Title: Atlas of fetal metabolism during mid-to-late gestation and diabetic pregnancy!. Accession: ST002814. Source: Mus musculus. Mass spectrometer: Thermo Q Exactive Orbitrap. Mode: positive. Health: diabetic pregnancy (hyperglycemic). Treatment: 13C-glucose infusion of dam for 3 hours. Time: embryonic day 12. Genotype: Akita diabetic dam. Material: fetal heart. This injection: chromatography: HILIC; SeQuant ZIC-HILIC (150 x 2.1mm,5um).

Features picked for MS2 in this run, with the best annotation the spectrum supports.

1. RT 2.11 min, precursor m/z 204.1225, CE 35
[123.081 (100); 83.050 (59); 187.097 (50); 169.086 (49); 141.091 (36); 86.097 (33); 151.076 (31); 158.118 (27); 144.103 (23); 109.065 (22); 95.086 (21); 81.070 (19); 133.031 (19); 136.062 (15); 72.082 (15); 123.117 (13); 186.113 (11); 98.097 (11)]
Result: Composition C9H18NO4+; not identified further. (p = 0.99).
Assigned peaks: 81.070 C6H9+ | 83.050 C5H7O+ | 95.086 C7H11+ | 109.065 C7H9O+ (C2H9NO3 lost) | 123.081 C8H11O+ (CH7NO3 lost) | 141.091 C8H13O2+ (CH5NO2 lost) | 151.076 C9H11O2+ (2 H2O + NH3 lost) | 158.118 C8H16NO2+ (CH2O2 lost) | 169.086 C9H13O3+ (H2O + NH3 lost) | 186.113 C9H16NO3+ (H2O lost) | 187.097 C9H15O4+ (NH3 lost)

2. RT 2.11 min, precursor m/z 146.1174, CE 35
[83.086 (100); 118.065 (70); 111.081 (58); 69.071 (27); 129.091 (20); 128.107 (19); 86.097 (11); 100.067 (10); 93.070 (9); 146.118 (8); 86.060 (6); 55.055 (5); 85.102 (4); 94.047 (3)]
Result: Composition C7H16NO2+; not identified further. (p = 1.00).
Assigned peaks: 55.055 C4H7+ (C3H9NO2 lost) | 69.071 C5H9+ (C2H7NO2 lost) | 83.086 C6H11+ (CH5NO2 lost) | 86.060 C4H8NO+ (C3H8O lost) | 86.097 C5H12N+ (C2H4O2 lost) | 93.070 C7H9+ (2 H2O + NH3 lost) | 111.081 C7H11O+ (H2O + NH3 lost) | 128.107 C7H14NO+ (H2O lost) | 129.091 C7H13O2+ (NH3 lost) | 146.118 precursor

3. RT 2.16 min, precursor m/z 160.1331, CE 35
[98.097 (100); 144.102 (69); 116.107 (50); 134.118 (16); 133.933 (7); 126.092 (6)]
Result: Composition C8H18NO2+; not identified further. (p = 1.00).
Assigned peaks: 98.097 C6H12N+ (C2H6O2 lost) | 116.107 C6H14NO+ (C2H4O lost) | 126.092 C7H12NO+ (CH6O lost) | 134.118 C6H16NO2+ (C2H2 lost) | 144.102 C7H14NO2+ (CH4 lost)

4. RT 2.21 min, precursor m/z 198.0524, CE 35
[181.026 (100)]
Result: Composition C5H13NO5P+; not identified further. Likely class: Organic phosphoric acids and derivatives. (p = 0.98).
Assigned peaks: 181.026 C5H10O5P+ (NH3 lost)
Candidates for C5H9O5P [M+NH4]+, with the chance of each: O=P12OCC(CO)(CO1)CO2: 0.27 | none of these: 0.73

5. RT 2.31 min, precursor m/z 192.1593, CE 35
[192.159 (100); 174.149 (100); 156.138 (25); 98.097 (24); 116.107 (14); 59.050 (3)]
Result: C9H21NO3, seen as [M+H]+. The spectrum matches Triisopropanolamine, CC(O)CN(CC(C)O)CC(C)O (MSI level 2).
Assigned peaks: 59.050 C3H7O+ | 98.097 C6H12N+ (C3H10O3 lost) | 116.107 C6H14NO+ (C3H8O2 lost) | 156.138 C9H18NO+ (2 H2O lost) | 174.149 C9H20NO2+ (H2O lost) | 192.159 precursor
